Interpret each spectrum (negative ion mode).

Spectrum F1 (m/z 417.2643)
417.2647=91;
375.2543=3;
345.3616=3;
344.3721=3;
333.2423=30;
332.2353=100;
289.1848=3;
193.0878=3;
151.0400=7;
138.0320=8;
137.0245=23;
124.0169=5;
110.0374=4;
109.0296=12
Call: Likely formula C25H38O5 ([M-H]-, ion C25H37O5-). (p = 0.99). Collision energy 27.5.
Structure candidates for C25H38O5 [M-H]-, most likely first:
- CCCCCCC=CCCCCCCCc1cc(O)cc(OC(C)=O)c1OC(C)=O (in silico): 0.12
- CCCCCCC=CCCCCCCCc1cc(OC(C)=O)cc(OC(C)=O)c1O (in silico): 0.05
- other: 0.83
Peak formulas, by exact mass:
- 109.0296 C6H5O2-
- 137.0245 C7H5O3-
- 151.0400 C8H7O3-
- 332.2353 C21H32O3-•
- 417.2647 C25H37O5- (precursor)

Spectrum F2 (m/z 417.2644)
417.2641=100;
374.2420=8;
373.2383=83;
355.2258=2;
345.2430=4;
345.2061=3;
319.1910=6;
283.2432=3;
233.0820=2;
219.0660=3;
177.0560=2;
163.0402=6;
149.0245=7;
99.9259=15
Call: Likely formula C25H38O5 ([M-H]-, ion C25H37O5-). (p = 0.92). Collision energy 27.5.
Peak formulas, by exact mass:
- 149.0245 C8H5O3-
- 163.0402 C9H7O3-
- 319.1910 C19H27O4- (loss of C6H10O)
- 345.2430 C22H33O3- (loss of C3H4O2)
- 373.2383 C23H33O4- (loss of C2H4O)
- 417.2641 C25H37O5- (precursor)

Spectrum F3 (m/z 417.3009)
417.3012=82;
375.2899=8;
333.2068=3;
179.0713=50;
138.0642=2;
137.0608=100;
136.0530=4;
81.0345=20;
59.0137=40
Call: Likely formula C26H42O4 ([M-H]-, ion C26H41O4-). (p = 0.99). Collision energy 27.5.
Peak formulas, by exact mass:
- 59.0137 C2H3O2-
- 81.0345 C5H5O-
- 137.0608 C8H9O2-
- 179.0713 C10H11O3-
- 375.2899 C24H39O3- (loss of C2H2O)
- 417.3012 C26H41O4- (precursor)

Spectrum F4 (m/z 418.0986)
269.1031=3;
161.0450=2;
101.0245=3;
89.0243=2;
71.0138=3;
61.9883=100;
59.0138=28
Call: Level 4: C16H20NO12-. Collision energy 27.5.
Peak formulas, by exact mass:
- 59.0138 C2H3O2-

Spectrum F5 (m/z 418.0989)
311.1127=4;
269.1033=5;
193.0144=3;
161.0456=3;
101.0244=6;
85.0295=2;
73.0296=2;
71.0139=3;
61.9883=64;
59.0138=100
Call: The ion is best explained as C16H20NO12-. Collision energy 27.5.
Peak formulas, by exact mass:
- 59.0138 C2H3O2-
- 101.0244 C4H5O3-
- 269.1033 C13H17O6- (loss of C3H3NO6)

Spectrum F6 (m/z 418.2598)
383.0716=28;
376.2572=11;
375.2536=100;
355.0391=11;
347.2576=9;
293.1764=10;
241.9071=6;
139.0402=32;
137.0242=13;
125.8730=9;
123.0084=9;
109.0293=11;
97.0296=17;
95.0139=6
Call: Composition C24H36NO5-; not identified further. (p = 0.91). Collision energy 27.5.
Peak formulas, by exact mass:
- 95.0139 C5H3O2-
- 97.0296 C5H5O2-
- 109.0293 C6H5O2-
- 137.0242 C7H5O3-
- 139.0402 C7H7O3-
- 293.1764 C17H25O4- (loss of C7H11NO)
- 375.2536 C23H35O4- (loss of HNCO)

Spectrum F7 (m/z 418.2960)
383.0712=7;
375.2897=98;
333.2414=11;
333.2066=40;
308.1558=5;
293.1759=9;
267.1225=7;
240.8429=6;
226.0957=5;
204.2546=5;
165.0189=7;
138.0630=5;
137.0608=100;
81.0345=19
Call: Composition C25H40NO4-; not identified further. (p = 0.96). Collision energy 27.5.
Structure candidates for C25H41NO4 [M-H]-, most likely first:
- CC(CCC(=O)O)C1CCC2C3CCC4CC(OC(N)=O)CCC4(C)C3CCC12C: 0.35
- other: 0.65
Peak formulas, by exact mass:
- 81.0345 C5H5O-
- 137.0608 C8H9O2-
- 165.0189 C8H5O4-
- 293.1759 C17H25O4- (loss of C8H15N)
- 333.2066 C20H29O4- (loss of C5H11N)
- 375.2897 C24H39O3- (loss of HNCO)

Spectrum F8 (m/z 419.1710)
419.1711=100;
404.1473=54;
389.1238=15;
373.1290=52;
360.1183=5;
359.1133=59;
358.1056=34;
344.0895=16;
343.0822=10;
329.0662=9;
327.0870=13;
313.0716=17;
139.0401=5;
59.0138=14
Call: Level 3: C22H28O8 | [M-H]- | Lyoniresinol or isomer | COc1cc(C2c3c(cc(OC)c(O)c3OC)CC(CO)C2CO)cc(OC)c1O. Compound class: Lignans, neolignans and related compounds / Aryltetralin lignans. Collision energy 27.5.
Peak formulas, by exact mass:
- 139.0401 C7H7O3-
- 344.0895 C18H16O7-•
- 358.1056 C19H18O7-•
- 359.1133 C19H19O7- (loss of C3H8O)
- 373.1290 C20H21O7- (loss of C2H6O)
- 389.1238 C20H21O8- (loss of C2H6)
- 404.1473 C21H24O8-•
- 419.1711 C22H27O8- (precursor)

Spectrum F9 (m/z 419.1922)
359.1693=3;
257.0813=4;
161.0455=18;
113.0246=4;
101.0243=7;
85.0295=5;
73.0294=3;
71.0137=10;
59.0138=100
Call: Composition C19H31O10-; not identified further. (p = 1.00). Collision energy 27.5.
Peak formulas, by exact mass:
- 59.0138 C2H3O2-
- 71.0137 C3H3O2-
- 85.0295 C4H5O2-
- 101.0243 C4H5O3-
- 161.0455 C6H9O5-

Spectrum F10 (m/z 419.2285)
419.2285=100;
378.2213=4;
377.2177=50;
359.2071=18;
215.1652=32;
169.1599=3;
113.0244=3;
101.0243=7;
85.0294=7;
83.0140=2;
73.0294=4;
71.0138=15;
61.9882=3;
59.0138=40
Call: Composition C20H35O9-; not identified further. (p = 1.00). Collision energy 27.5.
Peak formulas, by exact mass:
- 59.0138 C2H3O2-
- 71.0138 C3H3O2-
- 73.0294 C3H5O2-
- 83.0140 C4H3O2-
- 85.0294 C4H5O2-
- 101.0243 C4H5O3-
- 113.0244 C5H5O3-
- 169.1599 C11H21O-
- 215.1652 C12H23O3-
- 359.2071 C18H31O7- (loss of C2H4O2)
- 377.2177 C18H33O8- (loss of C2H2O)
- 419.2285 C20H35O9- (precursor)

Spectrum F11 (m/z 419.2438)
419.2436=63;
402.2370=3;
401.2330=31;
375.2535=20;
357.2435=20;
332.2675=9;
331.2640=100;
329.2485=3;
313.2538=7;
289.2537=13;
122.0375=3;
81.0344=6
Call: Likely formula C24H36O6 ([M-H]-, ion C24H35O6-). Likely class: Fatty Acyls. (p = 1.00). Collision energy 27.5.
Structure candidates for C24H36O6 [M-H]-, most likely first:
- O=C(O)CCCCCC=CCCCCCCCCCc1cc(O)cc(O)c1C(=O)O (in silico): 0.16
- CC(C)(CCCCCc1cc(O)cc(O)c1CCCCCC1(C(=O)O)CC1)C(=O)O: 0.09
- CC(C)(CCCCCc1c(O)cc(O)cc1CCCCCC1(C(=O)O)CC1)C(=O)O: 0.04
- other: 0.71
Peak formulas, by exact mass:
- 81.0344 C5H5O-
- 289.2537 C20H33O- (loss of C4H2O5)
- 313.2538 C22H33O- (loss of C2H2O5)
- 331.2640 C22H35O2- (loss of C2O4)
- 357.2435 C23H33O3- (loss of CH2O3)
- 375.2535 C23H35O4- (loss of CO2)
- 401.2330 C24H33O5- (loss of H2O)
- 419.2436 C24H35O6- (precursor)

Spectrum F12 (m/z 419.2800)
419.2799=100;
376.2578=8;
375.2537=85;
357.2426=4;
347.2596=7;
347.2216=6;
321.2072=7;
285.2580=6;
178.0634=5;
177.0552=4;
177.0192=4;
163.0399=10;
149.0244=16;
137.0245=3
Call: Likely formula C25H40O5 ([M-H]-, ion C25H39O5-). (p = 0.92). Collision energy 27.5.
Peak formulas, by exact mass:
- 149.0244 C8H5O3-
- 163.0399 C9H7O3-
- 177.0192 C9H5O4-
- 177.0552 C10H9O3-
- 285.2580 C21H33- (loss of C4H6O5)
- 321.2072 C19H29O4- (loss of C6H10O)
- 347.2596 C22H35O3- (loss of C3H4O2)
- 357.2426 C23H33O3- (loss of C2H6O2)
- 375.2537 C23H35O4- (loss of C2H4O)
- 419.2799 C25H39O5- (precursor)

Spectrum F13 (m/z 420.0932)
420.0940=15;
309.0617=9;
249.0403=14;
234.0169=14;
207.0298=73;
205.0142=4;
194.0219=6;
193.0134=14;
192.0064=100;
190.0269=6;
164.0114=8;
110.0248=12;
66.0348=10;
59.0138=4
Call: Formula only (level 4): C19H19NO10, [M-H]-. Collision energy 27.5.
Peak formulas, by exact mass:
- 66.0348 C4H4N-
- 110.0248 C5H4NO2-
- 193.0134 C9H5O5-
- 207.0298 C10H7O5-
- 234.0169 C11H6O6-•
- 249.0403 C12H9O6- (loss of C7H9NO4)
- 309.0617 C14H13O8- (loss of C5H5NO2)
- 420.0940 C19H18NO10- (precursor)

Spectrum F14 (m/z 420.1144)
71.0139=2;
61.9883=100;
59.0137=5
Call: The ion is best explained as C16H22NO12-. Collision energy 27.5.
Peak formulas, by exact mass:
- 59.0137 C2H3O2-

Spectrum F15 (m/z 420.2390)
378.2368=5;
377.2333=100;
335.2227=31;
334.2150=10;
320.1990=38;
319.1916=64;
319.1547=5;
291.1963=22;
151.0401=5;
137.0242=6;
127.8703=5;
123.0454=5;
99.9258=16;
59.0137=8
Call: Likely formula C23H35NO6 ([M-H]-, ion C23H34NO6-). (p = 0.92). Collision energy 27.5.
Peak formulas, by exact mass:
- 59.0137 C2H3O2-
- 123.0454 C7H7O2-
- 137.0242 C7H5O3-
- 151.0401 C8H7O3-
- 291.1963 C18H27O3- (loss of C5H7NO3)
- 319.1547 C18H23O5- (loss of C5H11NO)
- 319.1916 C19H27O4- (loss of C4H7NO2)
- 320.1990 C19H28O4-•
- 335.2227 C20H31O4- (loss of C3H3NO2)
- 377.2333 C22H33O5- (loss of HNCO)

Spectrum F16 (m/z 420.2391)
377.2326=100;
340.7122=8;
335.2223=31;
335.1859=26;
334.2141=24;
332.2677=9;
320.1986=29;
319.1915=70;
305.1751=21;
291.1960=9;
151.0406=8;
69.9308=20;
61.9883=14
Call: Composition C23H34NO6-; not identified further. (p = 0.99). Collision energy 27.5.
Peak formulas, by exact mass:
- 151.0406 C8H7O3-
- 291.1960 C18H27O3- (loss of C5H7NO3)
- 305.1751 C18H25O4- (loss of C5H9NO2)
- 319.1915 C19H27O4- (loss of C4H7NO2)
- 320.1986 C19H28O4-•
- 334.2141 C20H30O4-•
- 335.1859 C19H27O5- (loss of C4H7NO)
- 335.2223 C20H31O4- (loss of C3H3NO2)
- 377.2326 C22H33O5- (loss of HNCO)

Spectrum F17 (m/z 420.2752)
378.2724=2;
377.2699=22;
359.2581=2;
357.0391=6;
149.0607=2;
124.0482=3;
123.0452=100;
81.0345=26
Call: Tentative composition C24H38NO5-. (p = 0.81). Collision energy 27.5.
Structure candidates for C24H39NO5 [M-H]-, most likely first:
- O=C(O)CCCCCCCCCCCCCCC(=O)NCCc1ccc(O)c(O)c1 (in silico): 0.07
- other: 0.93
Peak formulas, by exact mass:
- 81.0345 C5H5O-
- 123.0452 C7H7O2-
- 377.2699 C23H37O4- (loss of HNCO)

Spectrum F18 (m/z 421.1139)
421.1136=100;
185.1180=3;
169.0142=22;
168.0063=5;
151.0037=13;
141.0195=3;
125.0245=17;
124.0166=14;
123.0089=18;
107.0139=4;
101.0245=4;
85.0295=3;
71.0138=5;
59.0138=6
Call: Likely formula C20H22O10 ([M-H]-, ion C20H21O10-). Likely class: Benzene and substituted derivatives. (p = 0.99). Collision energy 27.5.
Peak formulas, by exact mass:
- 59.0138 C2H3O2-
- 71.0138 C3H3O2-
- 85.0295 C4H5O2-
- 101.0245 C4H5O3-
- 124.0166 C6H4O3-•
- 125.0245 C6H5O3-
- 141.0195 C6H5O4-
- 168.0063 C7H4O5-•
- 169.0142 C7H5O5-
- 421.1136 C20H21O10- (precursor)

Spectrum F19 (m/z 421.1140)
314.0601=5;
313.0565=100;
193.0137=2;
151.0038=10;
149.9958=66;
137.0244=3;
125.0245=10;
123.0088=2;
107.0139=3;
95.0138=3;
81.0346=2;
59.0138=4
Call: Likely formula C20H22O10 ([M-H]-, ion C20H21O10-). (p = 0.97). Collision energy 27.5.
Peak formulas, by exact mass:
- 125.0245 C6H5O3-
- 313.0565 C13H13O9- (loss of C7H8O)

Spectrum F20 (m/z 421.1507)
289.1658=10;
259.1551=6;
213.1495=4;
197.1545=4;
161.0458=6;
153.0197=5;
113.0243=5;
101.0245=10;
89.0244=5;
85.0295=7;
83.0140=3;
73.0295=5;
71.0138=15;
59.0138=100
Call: Tentative composition C21H25O9-. (p = 0.76). Collision energy 27.5.
Structure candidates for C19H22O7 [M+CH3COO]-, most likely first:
- OCC1OC(OCc2cccc(Oc3ccccc3)c2)C(O)C(O)C1O: 0.24
- COc1ccc(-c2ccc(OC3OC(CO)C(O)C(O)C3O)cc2)cc1: 0.05
- Cytopiloyne, CC#CC#CC#CC#CCCC(CO)OC1OC(CO)C(O)C(O)C1O: 0.03
- other: 0.68
Peak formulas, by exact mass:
- 59.0138 C2H3O2-
- 71.0138 C3H3O2-
- 73.0295 C3H5O2-
- 85.0295 C4H5O2-
- 89.0244 C3H5O3-
- 101.0245 C4H5O3-
- 113.0243 C5H5O3-
- 153.0197 C7H5O4-
- 161.0458 C6H9O5-

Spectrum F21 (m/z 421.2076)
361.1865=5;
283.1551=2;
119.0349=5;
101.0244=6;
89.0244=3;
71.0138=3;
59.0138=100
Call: Composition C19H33O10-; not identified further. (p = 0.99). Collision energy 27.5.
Peak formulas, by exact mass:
- 59.0138 C2H3O2-
- 101.0244 C4H5O3-
- 119.0349 C4H7O4-
- 361.1865 C17H29O8- (loss of C2H4O2)

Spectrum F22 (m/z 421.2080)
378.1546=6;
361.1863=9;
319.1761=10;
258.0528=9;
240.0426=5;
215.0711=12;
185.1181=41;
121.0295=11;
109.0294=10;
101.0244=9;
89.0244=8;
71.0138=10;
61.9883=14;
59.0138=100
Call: Composition C19H33O10-; not identified further. (p = 0.96). Collision energy 27.5.
Peak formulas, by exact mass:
- 59.0138 C2H3O2-
- 71.0138 C3H3O2-
- 89.0244 C3H5O3-
- 101.0244 C4H5O3-
- 109.0294 C6H5O2-
- 121.0295 C7H5O2-
- 185.1181 C10H17O3-
- 215.0711 C13H11O3-
- 319.1761 C15H27O7- (loss of C4H6O3)
- 361.1863 C17H29O8- (loss of C2H4O2)

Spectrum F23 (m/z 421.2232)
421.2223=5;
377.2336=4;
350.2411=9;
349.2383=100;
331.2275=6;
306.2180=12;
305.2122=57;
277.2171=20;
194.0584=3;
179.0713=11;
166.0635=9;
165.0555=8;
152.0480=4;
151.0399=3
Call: Likely formula C23H34O7 ([M-H]-, ion C23H33O7-). (p = 0.97). Collision energy 27.5.
Peak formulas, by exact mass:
- 165.0555 C9H9O3-
- 179.0713 C10H11O3-
- 277.2171 C18H29O2- (loss of C5H4O5)
- 305.2122 C19H29O3- (loss of C4H4O4)
- 331.2275 C21H31O3- (loss of C2H2O4)
- 349.2383 C21H33O4- (loss of C2O3)
- 377.2336 C22H33O5- (loss of CO2)
- 421.2223 C23H33O7- (precursor)

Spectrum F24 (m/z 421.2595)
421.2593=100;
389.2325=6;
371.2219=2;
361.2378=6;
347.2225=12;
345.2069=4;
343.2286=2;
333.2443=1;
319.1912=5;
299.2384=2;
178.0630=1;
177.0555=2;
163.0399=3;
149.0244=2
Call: Composition C24H37O6-; not identified further. (p = 1.00). Collision energy 27.5.
Peak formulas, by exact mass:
- 149.0244 C8H5O3-
- 163.0399 C9H7O3-
- 177.0555 C10H9O3-
- 299.2384 C21H31O- (loss of C3H6O5)
- 319.1912 C19H27O4- (loss of C5H10O2)
- 333.2443 C21H33O3- (loss of C3H4O3)
- 343.2286 C22H31O3- (loss of C2H6O3)
- 345.2069 C21H29O4- (loss of C3H8O2)
- 347.2225 C21H31O4- (loss of C3H6O2)
- 361.2378 C22H33O4- (loss of C2H4O2)
- 371.2219 C23H31O4- (loss of CH6O2)
- 389.2325 C23H33O5- (loss of CH4O)
- 421.2593 C24H37O6- (precursor)

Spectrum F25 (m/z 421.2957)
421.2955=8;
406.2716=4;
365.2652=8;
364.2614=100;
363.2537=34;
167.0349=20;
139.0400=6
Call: Composition C25H41O5-; not identified further. (p = 0.91). Collision energy 27.5.
Peak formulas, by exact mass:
- 139.0400 C7H7O3-
- 167.0349 C8H7O4-
- 363.2537 C22H35O4- (loss of C3H6O)
- 364.2614 C22H36O4-•
- 421.2955 C25H41O5- (precursor)

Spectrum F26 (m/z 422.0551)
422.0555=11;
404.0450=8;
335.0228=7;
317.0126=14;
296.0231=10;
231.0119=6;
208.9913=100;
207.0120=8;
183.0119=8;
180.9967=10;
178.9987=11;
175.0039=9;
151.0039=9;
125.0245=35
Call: Likely formula C18H17NO9S ([M-H]-, ion C18H16NO9S-). (p = 0.99). Collision energy 27.5.
Structure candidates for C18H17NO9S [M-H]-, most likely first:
- NC(CSc1c(C2Oc3cc(O)cc(O)c3C(=O)C2O)ccc(O)c1O)C(=O)O (in silico): 0.11
- other: 0.89
Peak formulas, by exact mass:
- 125.0245 C6H5O3-
- 180.9967 C8H5O3S-
- 183.0119 C8H7O3S-
- 207.0120 C10H7O3S-
- 208.9913 C9H5O4S-
- 231.0119 C12H7O3S- (loss of C6H9NO6)
- 296.0231 C12H10NO6S- (loss of C6H6O3)
- 317.0126 C15H9O6S- (loss of C3H7NO3)
- 335.0228 C15H11O7S- (loss of C3H5NO2)
- 404.0450 C18H14NO8S- (loss of H2O)
- 422.0555 C18H16NO9S- (precursor)

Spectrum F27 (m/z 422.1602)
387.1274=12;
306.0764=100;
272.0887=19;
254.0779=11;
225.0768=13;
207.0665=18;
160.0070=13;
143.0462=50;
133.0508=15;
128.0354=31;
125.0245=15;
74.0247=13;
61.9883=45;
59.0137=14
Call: Composition C16H28N3O8S-; not identified further. Likely class: Carboxylic acids and derivatives. (p = 0.93). Collision energy 27.5.
Peak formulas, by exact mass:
- 59.0137 C2H3O2-
- 74.0247 C2H4NO2-
- 125.0245 C6H5O3-
- 128.0354 C5H6NO3-
- 133.0508 C5H9O4-
- 143.0462 C5H7N2O3-
- 160.0070 C5H6NO3S-
- 207.0665 C11H11O4-
- 225.0768 C11H13O5- (loss of C5H15N3O3S)
- 254.0779 C10H12N3O5- (loss of C6H16O3S)
- 272.0887 C10H14N3O6- (loss of C6H14O2S)
- 306.0764 C10H16N3O6S- (loss of C6H12O2)

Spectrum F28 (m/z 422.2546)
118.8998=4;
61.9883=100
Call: Composition C23H36NO6-; not identified further. (p = 0.96). Collision energy 27.5.

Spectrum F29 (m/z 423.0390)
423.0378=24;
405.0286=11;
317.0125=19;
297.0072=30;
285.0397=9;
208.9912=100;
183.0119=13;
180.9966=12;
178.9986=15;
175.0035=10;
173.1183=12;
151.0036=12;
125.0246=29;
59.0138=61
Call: C18H15O10S- fits the precursor and fragments; [M-H]- of C18H16O10S. Structure not assigned. Collision energy 27.5.
Peak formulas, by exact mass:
- 59.0138 C2H3O2-
- 125.0246 C6H5O3-
- 180.9966 C8H5O3S-
- 183.0119 C8H7O3S-
- 208.9912 C9H5O4S-
- 285.0397 C15H9O6- (loss of C3H6O4S)
- 297.0072 C12H9O7S- (loss of C6H6O3)
- 317.0125 C15H9O6S- (loss of C3H6O4)
- 405.0286 C18H13O9S- (loss of H2O)
- 423.0378 C18H15O10S- (precursor)

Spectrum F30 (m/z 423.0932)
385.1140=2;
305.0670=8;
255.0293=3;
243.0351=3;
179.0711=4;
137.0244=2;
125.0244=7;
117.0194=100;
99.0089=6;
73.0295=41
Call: Tentative composition C19H19O11-. (p = 0.69). Collision energy 27.5.
Peak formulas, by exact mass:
- 73.0295 C3H5O2-
- 99.0089 C4H3O3-
- 117.0194 C4H5O4-
- 125.0244 C6H5O3-
- 305.0670 C15H13O7- (loss of C4H6O4)

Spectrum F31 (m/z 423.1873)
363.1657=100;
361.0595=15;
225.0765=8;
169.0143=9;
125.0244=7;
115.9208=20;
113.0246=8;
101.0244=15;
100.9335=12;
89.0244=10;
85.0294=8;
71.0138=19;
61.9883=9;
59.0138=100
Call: Composition C18H31O11-; not identified further. (p = 1.00). Collision energy 27.5.
Peak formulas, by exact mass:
- 59.0138 C2H3O2-
- 71.0138 C3H3O2-
- 85.0294 C4H5O2-
- 89.0244 C3H5O3-
- 101.0244 C4H5O3-
- 113.0246 C5H5O3-
- 125.0244 C6H5O3-
- 169.0143 C7H5O5-
- 225.0765 C11H13O5- (loss of C7H18O6)
- 363.1657 C16H27O9- (loss of C2H4O2)

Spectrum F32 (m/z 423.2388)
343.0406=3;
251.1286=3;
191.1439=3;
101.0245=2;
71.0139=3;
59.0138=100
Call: Likely formula C23H36O7 ([M-H]-, ion C23H35O7-). (p = 0.78). Collision energy 27.5.
Peak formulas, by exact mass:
- 59.0138 C2H3O2-

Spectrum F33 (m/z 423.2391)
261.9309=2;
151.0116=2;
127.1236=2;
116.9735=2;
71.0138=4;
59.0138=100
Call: Composition C23H35O7-; not identified further. (p = 0.91). Collision energy 27.5.
Peak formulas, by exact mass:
- 59.0138 C2H3O2-

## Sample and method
Source given for the study: Ardisia japonica
MS platform: Q Exactive
Title: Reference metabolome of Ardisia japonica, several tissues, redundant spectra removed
